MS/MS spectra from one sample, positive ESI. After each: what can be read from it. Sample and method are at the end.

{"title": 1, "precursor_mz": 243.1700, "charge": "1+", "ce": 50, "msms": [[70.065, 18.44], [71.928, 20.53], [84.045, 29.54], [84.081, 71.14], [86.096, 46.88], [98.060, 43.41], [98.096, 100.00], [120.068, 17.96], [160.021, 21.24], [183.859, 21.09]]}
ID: The ion is C12H23N2O3+. tR 18.7 min.

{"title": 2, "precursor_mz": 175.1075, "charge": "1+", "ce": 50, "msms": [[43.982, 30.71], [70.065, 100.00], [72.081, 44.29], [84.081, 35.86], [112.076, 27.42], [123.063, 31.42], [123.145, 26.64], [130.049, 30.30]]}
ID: Assigned ions: 84.081 C5H10N+, 72.081 C4H10N+, 70.065 C4H8N+. The ion is C7H15N2O3+. tR 18.7 min.

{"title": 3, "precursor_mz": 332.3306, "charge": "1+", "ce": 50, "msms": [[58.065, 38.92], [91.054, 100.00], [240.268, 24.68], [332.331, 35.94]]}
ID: Benzyl-dimethyl-tetradecylammonium, CCCCCCCCCCCCCC[N+](C)(C)Cc1ccccc1 or a close isomer (C23H42N, [M]+). tR 18.8 min.
Structure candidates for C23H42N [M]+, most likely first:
- Benzyl-dimethyl-tetradecylammonium, CCCCCCCCCCCCCC[N+](C)(C)Cc1ccccc1, p=97%
- something else, p=3%

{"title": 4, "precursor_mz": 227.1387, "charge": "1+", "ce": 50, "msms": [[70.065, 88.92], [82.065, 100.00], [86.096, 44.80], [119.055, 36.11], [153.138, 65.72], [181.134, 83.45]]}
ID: Ion C11H19N2O3+, likely [M+H]+ of C11H18N2O3; structure open. tR 18.8 min.

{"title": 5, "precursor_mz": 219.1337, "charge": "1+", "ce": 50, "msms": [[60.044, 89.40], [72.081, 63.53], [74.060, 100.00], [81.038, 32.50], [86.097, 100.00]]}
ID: Main product ions: 86.097 C5H12N+, 74.060 C3H8NO+. Ion C9H19N2O4+, likely [M+H]+ of C9H18N2O4; structure open. tR 18.7 min.

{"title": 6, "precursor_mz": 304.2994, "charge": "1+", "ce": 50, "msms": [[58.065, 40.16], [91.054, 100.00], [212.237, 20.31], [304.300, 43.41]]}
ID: Fragments: 212.237 C14H30N+, 91.054 C7H7+, 58.065 C3H8N+. Benzododecinium, CCCCCCCCCCCC[N+](C)(C)Cc1ccccc1 or a close isomer (C21H38N, [M]+). tR 18.7 min.
Structure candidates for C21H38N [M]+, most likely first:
- Benzododecinium, CCCCCCCCCCCC[N+](C)(C)Cc1ccccc1, p=97%
- something else, p=3%

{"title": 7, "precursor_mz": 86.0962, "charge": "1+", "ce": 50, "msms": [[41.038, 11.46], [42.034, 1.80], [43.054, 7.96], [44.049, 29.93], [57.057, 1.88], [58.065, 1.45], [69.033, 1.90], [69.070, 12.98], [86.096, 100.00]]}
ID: Peaks explained: 69.070 C5H9+, 44.049 C2H6N+. The ion is C5H12N+. Possibly formed in the source. tR 18.7 min.

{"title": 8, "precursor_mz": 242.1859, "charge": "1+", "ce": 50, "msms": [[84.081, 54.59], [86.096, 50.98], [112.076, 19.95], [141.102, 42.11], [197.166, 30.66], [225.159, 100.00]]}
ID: Assigned ions: 225.159 C12H21N2O2+, 86.096 C5H12N+, 84.081 C5H10N+. Ion C12H24N3O2+, likely [M+H]+ of C12H23N3O2; structure open. tR 18.8 min.
Structure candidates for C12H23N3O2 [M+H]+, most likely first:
- 3-(4-aminobutyl)-6-(2-methylpropyl)piperazine-2,5-dione, CC(C)CC1NC(=O)C(CCCCN)NC1=O, p=29%
- 3-(4-aminobutyl)-6-[(2S)-butan-2-yl]piperazine-2,5-dione, CCC(C)C1NC(=O)C(CCCCN)NC1=O (in silico), p=10%
- something else, p=61%

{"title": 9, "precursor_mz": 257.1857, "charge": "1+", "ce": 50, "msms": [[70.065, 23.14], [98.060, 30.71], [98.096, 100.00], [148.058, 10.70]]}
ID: The ion is C13H25N2O3+. tR 18.7 min.

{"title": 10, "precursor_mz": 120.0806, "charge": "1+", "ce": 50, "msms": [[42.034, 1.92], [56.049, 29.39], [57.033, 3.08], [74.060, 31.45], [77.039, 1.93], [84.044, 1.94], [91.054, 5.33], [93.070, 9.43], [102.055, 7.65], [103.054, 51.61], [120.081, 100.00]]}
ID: The ion is C8H10N+. Possibly formed in the source. tR 18.7 min.

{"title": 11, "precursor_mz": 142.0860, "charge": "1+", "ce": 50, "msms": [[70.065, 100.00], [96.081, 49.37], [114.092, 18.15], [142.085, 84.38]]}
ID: The ion is C7H12NO2+. tR 18.7 min.
Structure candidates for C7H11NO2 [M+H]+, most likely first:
- CC1OC(=O)C2CCCN12, p=18%
- something else, p=82%

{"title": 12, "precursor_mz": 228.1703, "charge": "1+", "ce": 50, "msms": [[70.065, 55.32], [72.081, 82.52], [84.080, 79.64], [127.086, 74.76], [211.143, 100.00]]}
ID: The ion is C11H22N3O2+. tR 18.7 min.

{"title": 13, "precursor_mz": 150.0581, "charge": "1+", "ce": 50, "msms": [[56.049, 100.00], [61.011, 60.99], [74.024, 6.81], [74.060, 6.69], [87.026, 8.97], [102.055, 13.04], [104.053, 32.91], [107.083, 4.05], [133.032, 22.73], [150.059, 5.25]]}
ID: Fragment formulas: 61.011 C2H5S+, 56.049 C3H6N+. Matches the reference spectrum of Methionine. Formula C5H11NO2S, ion [M+H]+, structure CSCCC(N)C(=O)O. Isomers are not excluded. tR 18.8 min.

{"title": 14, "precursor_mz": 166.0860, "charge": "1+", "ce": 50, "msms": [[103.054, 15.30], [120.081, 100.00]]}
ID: Level 2: Phenylalanine | C9H11NO2 | [M+H]+ | OC(=O)C(N)Cc1ccccc1 Regioisomers cannot be ruled out by MS2. tR 18.8 min.

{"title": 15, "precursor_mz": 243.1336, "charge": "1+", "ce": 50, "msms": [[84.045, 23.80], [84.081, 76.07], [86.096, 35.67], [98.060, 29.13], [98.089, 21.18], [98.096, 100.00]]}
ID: The ion is C11H19N2O4+. tR 18.7 min.

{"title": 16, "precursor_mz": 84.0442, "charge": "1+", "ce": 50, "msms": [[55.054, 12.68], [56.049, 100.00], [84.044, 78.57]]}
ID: The ion is C4H6NO+. Possibly formed in the source. tR 18.7 min.

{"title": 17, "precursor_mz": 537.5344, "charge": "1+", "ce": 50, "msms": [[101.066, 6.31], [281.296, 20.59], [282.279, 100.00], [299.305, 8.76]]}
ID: Assigned ions: 299.305 C18H39N2O+, 282.279 C18H36NO+, 281.296 C18H37N2+. Ion C34H69N2O2+, likely [M+H]+ of C34H68N2O2; structure open. Likely class: Fatty Acyls. tR 18.7 min.
Structure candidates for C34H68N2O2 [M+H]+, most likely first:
- N-[2-(hexadecanoylamino)ethyl]hexadecanamide, CCCCCCCCCCCCCCCC(=O)NCCNC(=O)CCCCCCCCCCCCCCC, p=56%
- 2-hexyl-N-[2-(2-hexyldecanoylamino)ethyl]decanamide, CCCCCCCCC(CCCCCC)C(=O)NCCNC(=O)C(CCCCCC)CCCCCCCC, p=4%
- something else, p=40%

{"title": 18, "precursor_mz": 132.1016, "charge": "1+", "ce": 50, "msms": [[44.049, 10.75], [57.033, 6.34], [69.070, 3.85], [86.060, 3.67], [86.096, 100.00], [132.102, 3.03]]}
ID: Fragments: 86.096 C5H12N+, 69.070 C5H9+, 44.049 C2H6N+. Level 3: C6H13NO2 | [M+H]+ | Leucine or isomer | CC(C)CC(N)C(=O)O Ambiguous: Norleucine (CCCCC(N)C(=O)O) fits too. tR 18.7 min.

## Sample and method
Mass spectrometer: Thermo Orbitrap Exploris 240
Sample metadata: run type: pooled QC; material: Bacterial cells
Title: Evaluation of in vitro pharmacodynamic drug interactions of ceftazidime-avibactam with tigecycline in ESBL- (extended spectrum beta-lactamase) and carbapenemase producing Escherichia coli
